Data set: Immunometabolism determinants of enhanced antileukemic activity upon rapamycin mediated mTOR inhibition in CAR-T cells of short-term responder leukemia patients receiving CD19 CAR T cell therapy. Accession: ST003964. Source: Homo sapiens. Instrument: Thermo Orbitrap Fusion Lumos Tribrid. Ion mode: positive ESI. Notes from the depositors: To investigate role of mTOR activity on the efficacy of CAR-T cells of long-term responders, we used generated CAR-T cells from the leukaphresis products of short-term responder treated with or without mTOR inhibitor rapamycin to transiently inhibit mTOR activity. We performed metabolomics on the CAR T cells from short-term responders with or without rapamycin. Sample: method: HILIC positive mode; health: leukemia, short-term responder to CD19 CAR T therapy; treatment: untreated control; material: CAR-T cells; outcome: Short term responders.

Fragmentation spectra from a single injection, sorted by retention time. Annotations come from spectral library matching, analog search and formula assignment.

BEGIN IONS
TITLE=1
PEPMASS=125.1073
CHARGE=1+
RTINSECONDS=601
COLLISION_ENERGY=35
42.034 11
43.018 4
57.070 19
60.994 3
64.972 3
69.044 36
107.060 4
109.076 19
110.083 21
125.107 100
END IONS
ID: Fragments: 109.076 C6H9N2+, 69.044 C3H5N2+, 57.070 C4H9+. Composition C7H13N2+; not identified further. Class: Azoles.

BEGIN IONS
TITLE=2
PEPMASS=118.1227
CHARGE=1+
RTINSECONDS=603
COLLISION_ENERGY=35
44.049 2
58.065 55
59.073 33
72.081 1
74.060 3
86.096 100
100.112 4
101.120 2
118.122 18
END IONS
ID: Fragment formulas: 100.112 C6H14N+, 86.096 C5H12N+, 58.065 C3H8N+. Composition C6H16NO+; not identified further.
Possible structures for C6H15NO [M+H]+ (probability): N,N-diethylethanamine oxide, CC[N+]([O-])(CC)CC 0.11 | none of these 0.89

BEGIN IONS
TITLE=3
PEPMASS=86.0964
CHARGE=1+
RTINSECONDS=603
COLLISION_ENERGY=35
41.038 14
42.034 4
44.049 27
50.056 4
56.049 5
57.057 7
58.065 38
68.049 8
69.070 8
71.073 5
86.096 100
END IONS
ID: Main product ions: 69.070 C5H9+, 58.065 C3H8N+, 44.049 C2H6N+, 41.038 C3H5+. Composition C5H12N+; not identified further. May be an in-source fragment.

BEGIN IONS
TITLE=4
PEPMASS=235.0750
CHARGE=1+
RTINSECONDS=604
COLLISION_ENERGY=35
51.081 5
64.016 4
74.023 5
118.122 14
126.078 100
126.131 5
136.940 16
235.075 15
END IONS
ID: Composition C8H15N2O4S+; not identified further. Another ion of the same compound would help confirm this.

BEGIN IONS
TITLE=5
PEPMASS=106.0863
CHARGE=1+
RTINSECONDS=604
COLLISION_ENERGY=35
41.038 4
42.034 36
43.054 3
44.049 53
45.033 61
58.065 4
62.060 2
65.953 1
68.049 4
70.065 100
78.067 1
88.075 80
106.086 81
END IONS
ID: Fragment formulas: 88.075 C4H10NO+, 70.065 C4H8N+, 45.033 C2H5O+, 44.049 C2H6N+. [M+H]+, C4H11NO2, OCCNCCO, Diethanolamine [level 2] Isomers are not excluded. (Organonitrogen compounds)

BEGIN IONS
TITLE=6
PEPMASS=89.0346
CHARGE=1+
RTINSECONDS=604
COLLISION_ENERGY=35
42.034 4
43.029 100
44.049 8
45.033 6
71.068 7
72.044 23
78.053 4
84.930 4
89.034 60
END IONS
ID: Likely formula C2H4N2O2 ([M+H]+, ion C2H5N2O2+). Class: Carboxylic acids and derivatives.

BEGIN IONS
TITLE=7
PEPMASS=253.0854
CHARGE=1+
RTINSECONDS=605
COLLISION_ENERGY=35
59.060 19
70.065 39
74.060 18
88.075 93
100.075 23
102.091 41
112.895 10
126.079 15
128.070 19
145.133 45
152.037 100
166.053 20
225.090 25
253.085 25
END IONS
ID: Assigned ions: 152.037 C4H10NO3S+, 145.133 C7H17N2O+, 88.075 C4H10NO+. Likely formula C8H16N2O5S ([M+H]+, ion C8H17N2O5S+). Class: Carboxylic acids and derivatives.
Possible structures for C8H16N2O5S [M+H]+ (probability): O=C1CN(CCO)CCN1CCS(=O)(=O)O (in silico) 0.09 | O=C1CN(CCS(=O)(=O)O)CCN1CCO (in silico) 0.05 | none of these 0.86

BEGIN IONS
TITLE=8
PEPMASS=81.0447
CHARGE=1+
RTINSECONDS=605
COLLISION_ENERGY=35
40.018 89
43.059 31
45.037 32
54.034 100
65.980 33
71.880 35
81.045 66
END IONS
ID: Fragment formulas: 54.034 C3H4N+, 40.018 C2H2N+. Composition C4H5N2+; not identified further.
